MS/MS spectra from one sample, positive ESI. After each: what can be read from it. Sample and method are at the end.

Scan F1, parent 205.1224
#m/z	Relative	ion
93.0703	0.07	C7H9+ (loss of C6H8O2)
95.0495	0.07	C6H7O+ (loss of C7H10O)
105.0703	0.11	C8H9+ (loss of C5H8O2)
117.0701	0.11	C9H9+ (loss of C4H8O2)
119.0857	0.12	C9H11+ (loss of C4H6O2)
131.0856	0.20	C10H11+ (loss of C3H6O2)
133.1013	0.08
135.0801	0.08	C9H11O+ (loss of C4H6O)
145.0649	0.08	C10H9O+ (loss of C3H8O)
145.1013	0.32
149.0963	0.08	C10H13O+ (loss of C3H4O)
159.1169	0.74	C12H15+ (loss of CH2O2)
163.0752	0.10	C10H11O2+ (loss of C3H6)
163.1116	0.12	C11H15O+ (loss of C2H2O)
177.0910	0.10	C11H13O2+ (loss of C2H4)
177.1273	0.22	C12H17O+ (loss of CO)
187.1118	0.30	C13H15O+ (loss of H2O)
205.1223	1.00	C13H17O2+ precursor
Call: Ion formula C13H17O2+; adduct and structure open. Confidence 1.00. tR 8.8 min.

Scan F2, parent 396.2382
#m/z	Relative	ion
83.0498	1.00	C5H7O+
93.0704	0.18	C7H9+
95.0497	0.46	C6H7O+
95.0860	0.34	C7H11+
107.0859	0.20	C8H11+
121.1014	0.34
123.0808	0.20	C8H11O+
137.0961	0.18	C9H13O+
139.1118	0.35	C9H15O+
165.0911	0.85	C10H13O2+
179.1431	0.32	C12H19O+
329.1754	0.21	C20H25O4+ (loss of CH9NO2)
347.1488	0.16
347.1866	0.16	C20H27O5+ (loss of CH7NO)
361.2017	0.24	C21H29O5+ (loss of H2O + NH3)
378.2287	0.23	C21H32NO5+ (loss of H2O)
379.2131	0.18	C21H31O6+ (loss of NH3)
396.2394	0.18	C21H34NO6+ precursor
Call: Ion formula C21H34NO6+; adduct and structure open. Confidence 1.00. tR 8.8 min.

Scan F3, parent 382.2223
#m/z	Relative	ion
161.1324	0.15	C12H17+
227.1432	0.14
241.1590	0.15	C17H21O+ (loss of C3H11NO5)
245.1540	0.12	C16H21O2+ (loss of C4H11NO4)
259.1694	0.18	C17H23O2+ (loss of C3H9NO4)
269.1532	0.16
273.1490	0.12	C17H21O3+ (loss of C3H11NO3)
287.1641	0.31
301.1804	0.18	C19H25O3+ (loss of CH7NO3)
305.1744	0.21
315.1594	0.25	C19H23O4+ (loss of CH9NO2)
319.1906	0.14	C19H27O4+ (loss of CH5NO2)
323.1858	0.13	C18H27O5+ (loss of C2H5NO)
329.1752	0.12	C20H25O4+ (loss of 2 H2O + NH3)
333.1694	0.28
347.1855	1.00	C20H27O5+ (loss of H2O + NH3)
365.1964	0.63	C20H29O6+ (loss of NH3)
382.2234	0.12	C20H32NO6+ precursor
Call: Ion C20H32NO6+, likely [M+NH4]+ of C20H28O6; structure open. Confidence 0.95. tR 8.9 min.

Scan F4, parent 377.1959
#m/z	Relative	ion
119.0858	0.12	C9H11+
133.1011	0.12
145.1014	0.14
173.0961	0.12	C12H13O+
222.9816	0.14
239.1428	0.11
257.1538	0.23	C17H21O2+ (loss of C4H8O4)
271.1693	0.15	C18H23O2+ (loss of C3H6O4)
274.1935	0.21	C18H26O2+•
281.1540	0.15	C19H21O2+ (loss of C2H8O4)
285.1490	0.20	C18H21O3+ (loss of C3H8O3)
299.1643	1.00	C19H23O3+ (loss of C2H6O3)
303.8978	0.27
313.1801	0.12	C20H25O3+ (loss of CH2O2 + H2O)
327.1596	0.73	C20H23O4+ (loss of CH6O2)
345.1688	0.47
359.1848	0.13
377.1961	0.27	C21H29O6+ precursor
Call: Ion C21H29O6+, likely [M+H]+ of C21H28O6; structure open. Likely class: Prenol lipids. Confidence 0.91. tR 8.9 min.

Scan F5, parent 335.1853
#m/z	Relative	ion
105.0704	0.38	C8H9+
107.0862	0.48	C8H11+
109.1016	0.44	C8H13+
119.0860	0.45	C9H11+
133.1012	0.50
135.0807	0.38	C9H11O+
145.1012	0.51
159.1171	0.42	C12H15+ (loss of C7H12O5)
171.1170	0.41	C13H15+ (loss of C6H12O5)
215.1430	0.40	C15H19O+ (loss of C4H8O4)
243.1012	0.52
243.1383	0.49	C16H19O2+ (loss of C3H8O3)
257.1542	0.76	C17H21O2+ (loss of C2H6O3)
275.1649	0.46	C17H23O3+ (loss of C2H4O2)
285.1490	0.38	C18H21O3+ (loss of CH6O2)
303.1595	0.66	C18H23O4+ (loss of CH4O)
317.1755	0.58	C19H25O4+ (loss of H2O)
335.1852	1.00	C19H27O5+ precursor
Call: Ion formula C19H27O5+; adduct and structure open. Confidence 0.98. tR 8.9 min.

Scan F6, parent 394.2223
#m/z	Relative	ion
81.0705	0.16	C6H9+
84.0813	0.16
93.0704	0.18	C7H9+
107.0861	0.19	C8H11+
133.1014	0.17
257.1534	0.22
271.1700	0.19	C18H23O2+ (loss of C3H9NO4)
281.1544	0.18	C19H21O2+ (loss of C2H11NO4)
285.1489	0.21	C18H21O3+ (loss of C3H11NO3)
299.1643	0.96	C19H23O3+ (loss of C2H9NO3)
303.1594	0.18	C18H23O4+ (loss of C3H9NO2)
313.1800	0.15	C20H25O3+ (loss of CH7NO3)
317.1753	0.22	C19H25O4+ (loss of C2H7NO2)
327.1592	0.97
331.1910	0.22	C20H27O4+ (loss of CH5NO2)
345.1700	1.00	C20H25O5+ (loss of CH7NO)
359.1858	0.49	C21H27O5+ (loss of H2O + NH3)
377.1975	0.49	C21H29O6+ (loss of NH3)
Call: Ion C21H32NO6+, likely [M+NH4]+ of C21H28O6; structure open. Confidence 0.96. tR 9.0 min.

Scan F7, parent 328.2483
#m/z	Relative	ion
81.0706	0.07
95.0861	0.08
99.0810	0.05
107.0860	0.04	C8H11+
123.0807	0.05	C8H11O+
135.1169	0.04	C10H15+ (loss of C8H19NO4)
140.1071	0.28	C8H14NO+ (loss of C10H20O3)
141.0911	0.06
158.1177	1.00	C8H16NO2+ (loss of C10H18O2)
176.1283	0.44	C8H18NO3+ (loss of C10H16O)
233.1541	0.04
275.1653	0.05
279.1601	0.04
290.2481	0.04
293.1754	0.05
310.2379	0.13	C18H32NO3+ (loss of H2O)
311.1865	0.03
328.2503	0.28	C18H34NO4+ precursor
Call: Level 3: C18H33NO4 | [M+H]+ | CC(C)CC1NC(=O)CCCCCCCC(C)OC(=O)CC1O or isomer. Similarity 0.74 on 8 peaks. tR 9.0 min.

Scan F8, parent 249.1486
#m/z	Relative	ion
107.0860	0.26	C8H11+ (loss of C7H10O3)
119.0858	0.30	C9H11+ (loss of C6H10O3)
133.1014	0.24
145.1011	0.21
147.0804	0.24	C10H11O+ (loss of C5H10O2)
147.1171	0.29	C11H15+ (loss of C4H6O3)
161.0961	0.35	C11H13O+ (loss of C4H8O2)
161.1328	0.29	C12H17+ (loss of C3H4O3)
171.1170	0.35	C13H15+ (loss of C2H6O3)
175.0754	0.33	C11H11O2+ (loss of C4H10O)
175.1116	0.34	C12H15O+ (loss of C3H6O2)
189.0911	0.37	C12H13O2+ (loss of C3H8O)
189.1275	0.82	C13H17O+ (loss of C2H4O2)
207.1383	0.41	C13H19O2+ (loss of C2H2O)
217.0864	0.67
217.1221	0.62	C14H17O2+ (loss of CH4O)
231.1382	0.36	C15H19O2+ (loss of H2O)
249.1487	1.00	C15H21O3+ precursor
Call: Ion formula C15H21O3+; adduct and structure open. Confidence 1.00. tR 9.0 min.

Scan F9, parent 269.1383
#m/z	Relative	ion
93.0704	0.03
107.0859	0.15	C8H11+ (loss of C6H10O5)
109.1015	0.03
115.0394	0.03
121.1014	0.06
131.0857	0.03
133.1014	0.03
135.0806	0.07	C9H11O+ (loss of C5H10O4)
139.1118	0.09	C9H15O+ (loss of C5H6O4)
149.0962	0.13	C10H13O+ (loss of C4H8O4)
167.1068	0.30	C10H15O2+ (loss of C4H6O3)
177.0911	0.10	C11H13O2+ (loss of C3H8O3)
191.1068	0.03
195.1017	1.00	C11H15O3+ (loss of C3H6O2)
205.0860	0.05	C12H13O3+ (loss of C2H8O2)
209.1171	0.12	C12H17O3+ (loss of C2H4O2)
237.1122	0.44	C13H17O4+ (loss of CH4O)
269.1375	0.11	C14H21O5+ precursor
Call: Ion C14H21O5+, likely [M+H]+ of C14H20O5; structure open. Confidence 0.97. tR 9.0 min.

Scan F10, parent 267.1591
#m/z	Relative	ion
91.0547	0.08	C7H7+ (loss of C8H16O4)
93.0704	0.04	C7H9+ (loss of C8H14O4)
107.0859	0.06	C8H11+ (loss of C7H12O4)
119.0858	0.05	C9H11+ (loss of C6H12O4)
121.1015	0.13
133.1013	0.05
137.0598	0.05	C8H9O2+ (loss of C7H14O2)
139.0756	0.09	C8H11O2+ (loss of C7H12O2)
147.1171	0.05	C11H15+ (loss of C4H8O4)
149.0962	0.05	C10H13O+ (loss of C5H10O3)
161.1326	0.13	C12H17+ (loss of C3H6O4)
175.1120	0.06	C12H15O+ (loss of C3H8O3)
189.1275	0.20	C13H17O+ (loss of C2H6O3)
207.1381	0.90	C13H19O2+ (loss of C2H4O2)
217.1226	0.10	C14H17O2+ (loss of CH6O2)
226.1230	0.05
235.1330	1.00	C14H19O3+ (loss of CH4O)
267.1591	0.26	C15H23O4+ precursor
Call: Ion formula C15H23O4+; adduct and structure open. Confidence 1.00. tR 9.0 min.

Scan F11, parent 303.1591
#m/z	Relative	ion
81.0705	0.74	C6H9+
83.0861	0.35	C6H11+
95.0861	1.00	C7H11+
97.1017	0.42	C7H13+
105.0703	0.24	C8H9+ (loss of C10H14O4)
107.0859	0.22	C8H11+ (loss of C10H12O4)
109.1016	0.67	C8H13+ (loss of C10H10O4)
111.1172	0.28	C8H15+ (loss of C10H8O4)
123.1171	0.40	C9H15+ (loss of C9H8O4)
133.1013	0.26
187.1119	0.25	C13H15O+ (loss of C5H8O3)
197.1324	0.24	C15H17+ (loss of C3H6O4)
225.1275	0.24	C16H17O+ (loss of C2H6O3)
243.1389	0.33	C16H19O2+ (loss of C2H4O2)
257.1534	0.37
285.1491	0.30	C18H21O3+ (loss of H2O)
285.1851	0.30
303.1594	0.79	C18H23O4+ precursor
Call: Ion formula C18H23O4+; adduct and structure open. Confidence 1.00. tR 9.0 min.

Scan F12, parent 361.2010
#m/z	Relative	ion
93.0706	0.23	C7H9+
95.0861	0.24	C7H11+
107.0860	0.30	C8H11+
119.0859	0.32	C9H11+
127.0393	0.24	C6H7O3+
131.0861	0.23	C10H11+
145.1012	0.22
157.1012	0.23	C12H13+
171.1168	0.22	C13H15+ (loss of C8H14O5)
228.2237	0.30
255.1385	0.24	C17H19O2+ (loss of C4H10O3)
269.1537	0.30	C18H21O2+ (loss of C3H8O3)
283.1697	0.46	C19H23O2+ (loss of C2H6O3)
301.1809	0.26	C19H25O3+ (loss of C2H4O2)
311.1645	0.32	C20H23O3+ (loss of CH6O2)
329.1755	0.49	C20H25O4+ (loss of CH4O)
343.1906	0.43
361.2010	1.00	C21H29O5+ precursor
Call: Ion formula C21H29O5+; adduct and structure open. Confidence 1.00. tR 9.0 min.

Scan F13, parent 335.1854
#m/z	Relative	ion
93.0705	0.38	C7H9+
95.0860	0.42	C7H11+
107.0860	0.40	C8H11+
119.0858	0.46	C9H11+
133.1012	0.36
145.1015	0.43
155.1067	0.38	C9H15O2+ (loss of C10H12O3)
159.1171	0.38	C12H15+ (loss of C7H12O5)
171.1169	0.39	C13H15+ (loss of C6H12O5)
173.0964	0.37	C12H13O+ (loss of C7H14O4)
243.1382	0.46	C16H19O2+ (loss of C3H8O3)
257.1538	0.86	C17H21O2+ (loss of C2H6O3)
261.1485	0.36	C16H21O3+ (loss of C3H6O2)
275.1648	0.38	C17H23O3+ (loss of C2H4O2)
285.1484	0.74
303.1599	0.54	C18H23O4+ (loss of CH4O)
317.1752	0.56	C19H25O4+ (loss of H2O)
335.1854	1.00	C19H27O5+ precursor
Call: Ion formula C19H27O5+; adduct and structure open. Confidence 1.00. tR 9.1 min.

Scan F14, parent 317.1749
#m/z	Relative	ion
95.0861	0.16	C7H11+
105.0703	0.18	C8H9+
119.0859	0.20	C9H11+ (loss of C10H14O4)
133.1015	0.20
143.0854	0.15	C11H11+ (loss of C8H14O4)
151.0755	0.17	C9H11O2+ (loss of C10H14O2)
157.1010	0.16	C12H13+ (loss of C7H12O4)
171.1169	0.17	C13H15+ (loss of C6H10O4)
179.0704	0.16	C10H11O3+ (loss of C9H14O)
183.1169	0.16	C14H15+ (loss of C5H10O4)
197.1331	0.19	C15H17+ (loss of C4H8O4)
215.1069	0.16	C14H15O2+ (loss of C5H10O2)
239.1431	0.20	C17H19O+ (loss of C2H6O3)
257.1532	0.29
271.1698	0.20	C18H23O2+ (loss of CH2O2)
285.1494	0.24	C18H21O3+ (loss of CH4O)
299.1644	0.43	C19H23O3+ (loss of H2O)
317.1747	1.00	C19H25O4+ precursor
Call: Ion formula C19H25O4+; adduct and structure open. Confidence 0.99. tR 9.1 min.

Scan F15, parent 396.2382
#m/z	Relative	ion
95.0862	0.39	C7H11+
107.0859	0.41	C8H11+
109.0652	0.37	C7H9O+
119.0858	0.47	C9H11+
259.1692	0.36
283.1691	0.45
287.1649	0.50	C18H23O3+ (loss of C3H11NO3)
301.1801	0.71	C19H25O3+ (loss of C2H9NO3)
315.1959	0.38	C20H27O3+ (loss of CH7NO3)
319.1533	0.37
319.1912	0.35	C19H27O4+ (loss of C2H7NO2)
329.1751	0.78	C20H25O4+ (loss of CH9NO2)
333.2060	0.42
347.1480	0.40
347.1856	0.98	C20H27O5+ (loss of CH7NO)
361.2017	1.00	C21H29O5+ (loss of H2O + NH3)
379.1661	0.49
379.2160	0.80
Call: Ion formula C21H34NO6+; adduct and structure open. Confidence 1.00. tR 9.1 min.

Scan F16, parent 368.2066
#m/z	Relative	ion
107.0859	0.35	C8H11+
119.0858	0.35	C9H11+
133.1012	0.40
175.1117	0.35	C12H15O+ (loss of C7H15NO5)
179.1064	0.49	C11H15O2+ (loss of C8H15NO4)
203.1065	0.38	C13H15O2+ (loss of C6H15NO4)
221.1169	0.51
231.1376	0.33
245.1541	0.41	C16H21O2+ (loss of C3H9NO4)
259.1331	0.44	C16H19O3+ (loss of C3H11NO3)
273.1489	0.63	C17H21O3+ (loss of C2H9NO3)
291.1592	0.58	C17H23O4+ (loss of C2H7NO2)
301.1436	0.45	C18H21O4+ (loss of CH9NO2)
319.1544	1.00	C18H23O5+ (loss of CH7NO)
319.1906	0.34
333.1693	0.62
333.2064	0.53
351.1803	0.79
Call: Ion C19H30NO6+, likely [M+NH4]+ of C19H26O6; structure open. Confidence 0.98. tR 9.1 min.
Structure candidates for C19H26O6 [M+NH4]+, most likely first: COC(=O)C12CC3CC(CC=C(C)C(=O)O)(C1)CC(C(=O)OC)(C3)C2 (0.08); COC(=O)C=CC1=C(C(=O)O)C2(C)CCCC(C)(C(=O)OC)C2CC1 (0.06); other (0.86)

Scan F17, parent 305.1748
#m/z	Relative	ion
95.0861	0.14	C7H11+
107.0860	0.31	C8H11+ (loss of C10H14O4)
119.0858	0.14	C9H11+ (loss of C9H14O4)
121.1016	0.13
125.0964	0.41	C8H13O+ (loss of C10H12O3)
149.0599	0.13	C9H9O2+ (loss of C9H16O2)
157.1014	0.13	C12H13+ (loss of C6H12O4)
163.0755	1.00	C10H11O2+ (loss of C8H14O2)
185.0963	0.27	C13H13O+ (loss of C5H12O3)
213.0917	0.19
213.1272	0.18	C15H17O+ (loss of C3H8O3)
227.1431	0.13	C16H19O+ (loss of C2H6O3)
245.1538	0.22	C16H21O2+ (loss of C2H4O2)
247.1332	0.19	C15H19O3+ (loss of C3H6O)
259.1696	0.14	C17H23O2+ (loss of CH2O2)
273.1496	0.16	C17H21O3+ (loss of CH4O)
287.1646	0.62	C18H23O3+ (loss of H2O)
305.1753	0.75	C18H25O4+ precursor
Call: Ion formula C18H25O4+; adduct and structure open. Confidence 1.00. tR 9.2 min.

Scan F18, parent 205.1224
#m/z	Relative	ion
105.0703	0.03	C8H9+ (loss of C5H8O2)
107.0859	0.04	C8H11+ (loss of C5H6O2)
121.1015	0.04
131.0858	0.04	C10H11+ (loss of C3H6O2)
135.0805	0.04	C9H11O+ (loss of C4H6O)
145.1013	0.07
149.0235	0.15
149.0961	0.03	C10H13O+ (loss of C3H4O)
149.1326	0.05	C11H17+ (loss of C2O2)
159.1168	0.09	C12H15+ (loss of CH2O2)
161.0960	0.03	C11H13O+ (loss of C2H4O)
163.0755	0.03	C10H11O2+ (loss of C3H6)
163.1118	0.09	C11H15O+ (loss of C2H2O)
172.0883	0.10	C12H12O+•
175.1117	0.03	C12H15O+ (loss of CH2O)
177.1274	0.17	C12H17O+ (loss of CO)
187.1118	0.22	C13H15O+ (loss of H2O)
205.1224	1.00	C13H17O2+ precursor
Call: Ion formula C13H17O2+; adduct and structure open. Confidence 1.00. tR 9.2 min.

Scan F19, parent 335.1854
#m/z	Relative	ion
81.0706	0.19	C6H9+
93.0704	0.35	C7H9+
95.0497	0.30	C6H7O+
95.0861	0.27	C7H11+
97.0653	0.15	C6H9O+
105.0703	0.19	C8H9+
109.0653	0.14	C7H9O+
111.0808	0.58	C7H11O+
119.0859	0.18	C9H11+
121.0652	0.15	C8H9O+
139.0755	1.00	C8H11O2+ (loss of C11H16O3)
145.1013	0.20
171.1019	0.30	C9H15O3+ (loss of C10H12O2)
197.1331	0.15	C15H17+ (loss of C4H10O5)
243.1382	0.18	C16H19O2+ (loss of C3H8O3)
257.1537	0.24	C17H21O2+ (loss of C2H6O3)
303.1597	0.25	C18H23O4+ (loss of CH4O)
335.1805	0.26
Call: Ion formula C19H27O5+; adduct and structure open. Confidence 1.00. tR 9.2 min.

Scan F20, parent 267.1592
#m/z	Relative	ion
81.0705	0.32	C6H9+ (loss of C9H14O4)
107.0860	0.41	C8H11+ (loss of C7H12O4)
109.0652	0.33	C7H9O+ (loss of C8H14O3)
119.0858	0.46	C9H11+ (loss of C6H12O4)
133.1014	0.54
137.0600	0.36	C8H9O2+ (loss of C7H14O2)
147.1169	0.78	C11H15+ (loss of C4H8O4)
161.1327	0.56	C12H17+ (loss of C3H6O4)
165.0914	0.33	C10H13O2+ (loss of C5H10O2)
171.1171	0.35	C13H15+ (loss of C2H8O4)
175.1118	0.48	C12H15O+ (loss of C3H8O3)
189.1275	1.00	C13H17O+ (loss of C2H6O3)
207.1383	0.76	C13H19O2+ (loss of C2H4O2)
217.1226	0.58	C14H17O2+ (loss of CH6O2)
235.1328	0.64	C14H19O3+ (loss of CH4O)
235.1530	0.55
249.1488	0.39	C15H21O3+ (loss of H2O)
267.1600	0.52	C15H23O4+ precursor
Call: Ion formula C15H23O4+; adduct and structure open. Confidence 1.00. tR 9.3 min.

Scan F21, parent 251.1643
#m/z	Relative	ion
98.9847	0.46
107.0860	0.33	C8H11+ (loss of C7H12O3)
121.1015	0.36
131.0858	0.26	C10H11+ (loss of C5H12O3)
135.0807	0.30	C9H11O+ (loss of C6H12O2)
145.1012	0.32
149.0963	0.27	C10H13O+ (loss of C5H10O2)
149.1325	0.24	C11H17+ (loss of C4H6O3)
159.1169	0.57	C12H15+ (loss of C3H8O3)
173.1326	0.65	C13H17+ (loss of C2H6O3)
177.0910	0.23	C11H13O2+ (loss of C4H10O)
177.1274	0.42	C12H17O+ (loss of C3H6O2)
191.1065	0.27	C12H15O2+ (loss of C3H8O)
191.1431	0.66	C13H19O+ (loss of C2H4O2)
201.1276	0.31	C14H17O+ (loss of CH6O2)
219.1379	0.81	C14H19O2+ (loss of CH4O)
233.1540	0.44	C15H21O2+ (loss of H2O)
251.1651	1.00	C15H23O3+ precursor
Call: Ion C15H23O3+, likely [M+H]+ of C15H22O3; structure open. Confidence 0.96. tR 9.3 min.

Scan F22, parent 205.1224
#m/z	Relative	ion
93.0702	0.04	C7H9+ (loss of C6H8O2)
95.0497	0.04	C6H7O+ (loss of C7H10O)
105.0703	0.04	C8H9+ (loss of C5H8O2)
107.0860	0.08	C8H11+ (loss of C5H6O2)
117.0702	0.05	C9H9+ (loss of C4H8O2)
119.0858	0.07	C9H11+ (loss of C4H6O2)
121.1014	0.04
131.0858	0.09	C10H11+ (loss of C3H6O2)
133.1012	0.04
135.1172	0.05	C10H15+ (loss of C3H2O2)
145.1012	0.13
159.1169	0.28	C12H15+ (loss of CH2O2)
163.0752	0.04	C10H11O2+ (loss of C3H6)
163.1117	0.12	C11H15O+ (loss of C2H2O)
177.0916	0.05	C11H13O2+ (loss of C2H4)
177.1275	0.12	C12H17O+ (loss of CO)
187.1118	0.19	C13H15O+ (loss of H2O)
205.1224	1.00	C13H17O2+ precursor
Call: Ion formula C13H17O2+; adduct and structure open. Confidence 1.00. tR 9.4 min.

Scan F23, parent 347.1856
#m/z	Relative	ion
81.0705	0.38	C6H9+
93.0704	0.36	C7H9+
95.0860	0.36	C7H11+
105.0703	0.38	C8H9+
107.0860	0.47	C8H11+
119.0858	0.45	C9H11+
121.1015	0.40
157.1012	0.45	C12H13+ (loss of C8H14O5)
159.1170	0.37	C12H15+ (loss of C8H12O5)
171.1168	0.38	C13H15+ (loss of C7H12O5)
199.1121	0.38	C14H15O+ (loss of C6H12O4)
227.1438	0.37	C16H19O+ (loss of C4H8O4)
269.1540	0.54	C18H21O2+ (loss of C2H6O3)
287.1642	0.48
315.1596	0.46	C19H23O4+ (loss of CH4O)
329.1773	0.51
329.2415	0.45
347.1849	1.00	C20H27O5+ precursor
Call: Ion formula C20H27O5+; adduct and structure open. Confidence 1.00. tR 9.4 min.

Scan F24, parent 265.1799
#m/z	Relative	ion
107.0860	0.13	C8H11+ (loss of C8H14O3)
121.1014	0.11
133.1012	0.12
145.1014	0.21
159.1169	0.23	C12H15+ (loss of C4H10O3)
163.1118	0.13	C11H15O+ (loss of C5H10O2)
177.0910	0.11	C11H13O2+ (loss of C5H12O)
179.1069	0.13	C11H15O2+ (loss of C5H10O)
187.1121	0.14	C13H15O+ (loss of C3H10O2)
189.1274	0.18	C13H17O+ (loss of C3H8O2)
191.1069	0.16	C12H15O2+ (loss of C4H10O)
201.1639	0.19	C15H21+ (loss of CH2O2 + H2O)
205.1224	0.15	C13H17O2+ (loss of C3H8O)
211.1481	0.14	C16H19+ (loss of 3 H2O)
219.1744	0.58	C15H23O+ (loss of CH2O2)
229.1588	0.44	C16H21O+ (loss of 2 H2O)
247.1693	1.00	C16H23O2+ (loss of H2O)
265.1802	0.23	C16H25O3+ precursor
Call: Ion C16H25O3+, likely [M+H]+ of C16H24O3; structure open. Confidence 0.90. tR 9.4 min.

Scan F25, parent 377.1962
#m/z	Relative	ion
93.0704	0.11	C7H9+
107.0860	0.12	C8H11+
119.0857	0.12	C9H11+
133.1015	0.11
217.1228	0.12	C14H17O2+ (loss of C7H12O4)
231.1381	0.12	C15H19O2+ (loss of C6H10O4)
245.1174	0.45	C15H17O3+ (loss of C6H12O3)
257.1540	0.11	C17H21O2+ (loss of C4H8O4)
259.1330	0.39	C16H19O3+ (loss of C5H10O3)
285.1490	0.24	C18H21O3+ (loss of C3H8O3)
287.1280	1.00	C17H19O4+ (loss of C4H10O2)
299.1647	0.19	C19H23O3+ (loss of C2H6O3)
303.1597	0.10	C18H23O4+ (loss of C3H6O2)
317.1748	0.12
327.1595	0.19	C20H23O4+ (loss of CH6O2)
345.1697	0.38
359.1850	0.11
377.1940	0.18	C21H29O6+ precursor
Call: Ion formula C21H29O6+; adduct and structure open. Confidence 1.00. tR 9.4 min.

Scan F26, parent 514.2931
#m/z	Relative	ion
86.0971	0.22	C5H12N+
95.0862	0.02
104.1075	0.86	C5H14NO+
125.0001	0.10	C2H6O4P+
184.0735	1.00	C5H15NO4P+
496.2838	0.09	C26H43NO6P+ (loss of H2O)
514.2948	0.15	C26H45NO7P+ precursor
Call: Level 3: LPC 18:5 | C26H44NO7P | [M+H]+. tR 9.4 min.

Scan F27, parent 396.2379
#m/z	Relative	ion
95.0860	0.35	C7H11+
99.0446	0.90	C5H7O2+
107.0858	0.42	C8H11+
119.0861	0.36	C9H11+
121.1017	0.34
269.1542	0.45	C18H21O2+ (loss of C3H13NO4)
273.1858	0.34	C18H25O2+ (loss of C3H9NO4)
283.1696	0.60	C19H23O2+ (loss of C2H11NO4)
287.1647	0.35	C18H23O3+ (loss of C3H11NO3)
301.1805	0.77	C19H25O3+ (loss of C2H9NO3)
315.1965	0.34	C20H27O3+ (loss of CH7NO3)
319.1907	0.38	C19H27O4+ (loss of C2H7NO2)
329.1751	1.00	C20H25O4+ (loss of CH9NO2)
343.1901	0.42
347.1481	0.34
347.1860	0.95	C20H27O5+ (loss of CH7NO)
361.2020	0.87	C21H29O5+ (loss of H2O + NH3)
379.2149	0.58
Call: Ion C21H34NO6+, likely [M+NH4]+ of C21H30O6; structure open. Confidence 0.95. tR 9.4 min.

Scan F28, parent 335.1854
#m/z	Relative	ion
81.0705	0.39	C6H9+
93.0704	0.45	C7H9+
95.0860	0.47	C7H11+
105.0703	0.41	C8H9+
107.0861	0.51	C8H11+
119.0858	0.44	C9H11+
121.1015	0.41
133.1014	0.48
145.1013	0.47
155.1064	0.41	C9H15O2+ (loss of C10H12O3)
159.1170	0.44	C12H15+ (loss of C7H12O5)
243.1382	0.50	C16H19O2+ (loss of C3H8O3)
257.1539	0.63	C17H21O2+ (loss of C2H6O3)
275.1646	0.58	C17H23O3+ (loss of C2H4O2)
285.1491	0.40	C18H21O3+ (loss of CH6O2)
303.1595	0.69	C18H23O4+ (loss of CH4O)
317.1751	0.44	C19H25O4+ (loss of H2O)
335.1846	1.00	C19H27O5+ precursor
Call: Ion formula C19H27O5+; adduct and structure open. Confidence 1.00. tR 9.4 min.

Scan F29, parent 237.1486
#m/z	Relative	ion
93.0704	0.09	C7H9+ (loss of C7H12O3)
107.0860	0.18	C8H11+ (loss of C6H10O3)
119.0858	0.15	C9H11+ (loss of C5H10O3)
121.1015	0.18
131.0857	0.10	C10H11+ (loss of C4H10O3)
133.1014	0.11
135.0806	0.14	C9H11O+ (loss of C5H10O2)
141.0547	0.36
149.1326	0.12	C11H17+ (loss of C3H4O3)
159.1170	0.37	C12H15+ (loss of C2H6O3)
161.1326	0.25	C12H17+ (loss of C2H4O3)
173.1325	0.10	C13H17+ (loss of CH2O2 + H2O)
177.1275	1.00	C12H17O+ (loss of C2H4O2)
187.1120	0.12	C13H15O+ (loss of CH6O2)
191.1433	0.10
205.1225	0.81	C13H17O2+ (loss of CH4O)
219.1381	0.29	C14H19O2+ (loss of H2O)
237.1482	0.25	C14H21O3+ precursor
Call: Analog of Methyl jasmonate (CCC=CCC1C(=O)CCC1CC(=O)OC); mass difference +12.0000, +C. 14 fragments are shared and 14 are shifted. So [M+H]+ of C14H20O3. Treat the relationship as a lead only. tR 9.4 min.

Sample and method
Source given for the study: environmental samples
MS platform: Q Exactive
Material: seawater dissolved organic matter
Setting: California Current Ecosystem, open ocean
Extract: solid-phase extraction, PPL cartridge
Data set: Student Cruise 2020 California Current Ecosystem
Tags: DOM, Ocean, CCE
